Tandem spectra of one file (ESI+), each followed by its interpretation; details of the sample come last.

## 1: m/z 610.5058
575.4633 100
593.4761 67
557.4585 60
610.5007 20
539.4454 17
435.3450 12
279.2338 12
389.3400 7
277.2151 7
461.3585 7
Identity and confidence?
Ion C36H68NO6+, likely [M+NH4]+ of C36H64O6; structure open. Observed at 1.7 min.
Peak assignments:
- 610.5007 precursor
- 593.4761 C36H65O6+ (loss of NH3)
- 575.4633 C36H63O5+ (loss of H2O + NH3)
- 557.4585 C36H61O4+ (loss of 2 H2O + NH3)
- 539.4454 C36H59O3+ (loss of H9NO3)
- 435.3450 C27H47O4+
- 389.3400 C26H45O2+
- 277.2151 C18H29O2+

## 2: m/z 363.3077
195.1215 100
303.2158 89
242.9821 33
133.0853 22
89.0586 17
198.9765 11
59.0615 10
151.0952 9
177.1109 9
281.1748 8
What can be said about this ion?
Ion C20H43O5+, likely [M+H]+ of C20H42O5; structure open. Likely class: Organooxygen compounds. Observed at 1.8 min.
Peak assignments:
- 195.1215 C8H19O5+
- 151.0952 C6H15O4+
Chance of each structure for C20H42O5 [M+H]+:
- 3,6,9,12-Tetraoxatetracosan-1-ol, CCCCCCCCCCCCOCCOCCOCCOCCO, p=0.48
- something else, p=0.52

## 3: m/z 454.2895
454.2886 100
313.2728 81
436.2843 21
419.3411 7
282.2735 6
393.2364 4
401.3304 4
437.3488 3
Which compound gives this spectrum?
lysophosphatidylethanolamine; LPE 16:0; C21H44NO7P; [M+H]+. Branching and the place of the chain on the backbone are not determined. Observed at 1.7 min.
Peak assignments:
- 454.2886 precursor
- 436.2843 C21H43NO6P+ (loss of H2O)
- 313.2728 C19H37O3+

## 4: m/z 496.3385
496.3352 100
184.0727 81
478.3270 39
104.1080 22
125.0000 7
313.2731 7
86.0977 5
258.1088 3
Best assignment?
Lipid: LPC 16:0 (C24H50NO7P, [M+H]+). The spectrum gives chain length, not branching or attachment site. Observed at 1.6 min.
Peak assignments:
- 496.3352 precursor
- 478.3270 C24H49NO6P+ (loss of H2O)
- 313.2731 C19H37O3+
- 258.1088 C8H21NO6P+
- 184.0727 C5H15NO4P+
- 125.0000 C2H6O4P+
- 104.1080 C5H14NO+

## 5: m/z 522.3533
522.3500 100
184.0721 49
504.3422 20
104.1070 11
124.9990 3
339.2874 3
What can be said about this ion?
[M+H]+ of LPC 18:1, C26H52NO7P (rule-based lipid annotation). Observed at 1.9 min.
Peak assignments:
- 522.3500 precursor
- 504.3422 C26H51NO6P+ (loss of H2O)
- 339.2874 C21H39O3+
- 184.0721 C5H15NO4P+
- 124.9990 C2H6O4P+
- 104.1070 C5H14NO+

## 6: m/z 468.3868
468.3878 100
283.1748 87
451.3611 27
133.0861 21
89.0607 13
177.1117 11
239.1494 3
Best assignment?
Ion C24H54NO7+, likely [M+NH4]+ of C24H50O7; structure open. Likely class: Organooxygen compounds. Observed at 1.7 min.
Peak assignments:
- 468.3878 precursor
- 451.3611 C24H51O7+ (loss of NH3)
- 283.1748 C12H27O7+
- 239.1494 C10H23O6+
Chance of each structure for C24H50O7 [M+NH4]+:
- Hexaethylene glycol monododecyl ether, CCCCCCCCCCCCOCCOCCOCCOCCOCCOCCO, p=0.45
- CCCCCCCCCCC(C)OCCOCCOCCOCCOCCOCCO (in silico), p=0.04
- CCCCCCCC(CCCC)OCCOCCOCCOCCOCCOCCO, p=0.03
- something else, p=0.48

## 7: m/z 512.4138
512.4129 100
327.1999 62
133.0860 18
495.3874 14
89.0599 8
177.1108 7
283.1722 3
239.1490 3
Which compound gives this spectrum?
Ion C26H58NO8+, likely [M+NH4]+ of C26H54O8; structure open. Likely class: Organooxygen compounds. Observed at 1.7 min.
Peak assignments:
- 512.4129 precursor
- 495.3874 C26H55O8+ (loss of NH3)
- 327.1999 C14H31O8+
- 239.1490 C10H23O6+
- 177.1108 C8H17O4+
- 133.0860 C6H13O3+
- 89.0599 C4H9O2+
Chance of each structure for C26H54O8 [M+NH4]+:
- Dodecylheptaglycol, CCCCCCCCCCCCOCCOCCOCCOCCOCCOCCOCCO, p=0.18
- CCCCCCCCCCC(C)OCCOCCOCCOCCOCCOCCOCCO (in silico), p=0.07
- CCCCCCCC(CCCC)OCCOCCOCCOCCOCCOCCOCCO, p=0.06
- something else, p=0.69

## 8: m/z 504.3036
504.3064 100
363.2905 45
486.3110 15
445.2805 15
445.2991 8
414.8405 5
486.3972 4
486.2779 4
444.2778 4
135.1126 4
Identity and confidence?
lysophosphatidylethanolamine; LPE 20:3; C25H46NO7P; [M+H]+. Double-bond position and branching are not determined. Observed at 1.6 min.
Peak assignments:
- 504.3064 precursor
- 363.2905 C23H39O3+

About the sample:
Run type: pooled QC
Method: positive mode
Data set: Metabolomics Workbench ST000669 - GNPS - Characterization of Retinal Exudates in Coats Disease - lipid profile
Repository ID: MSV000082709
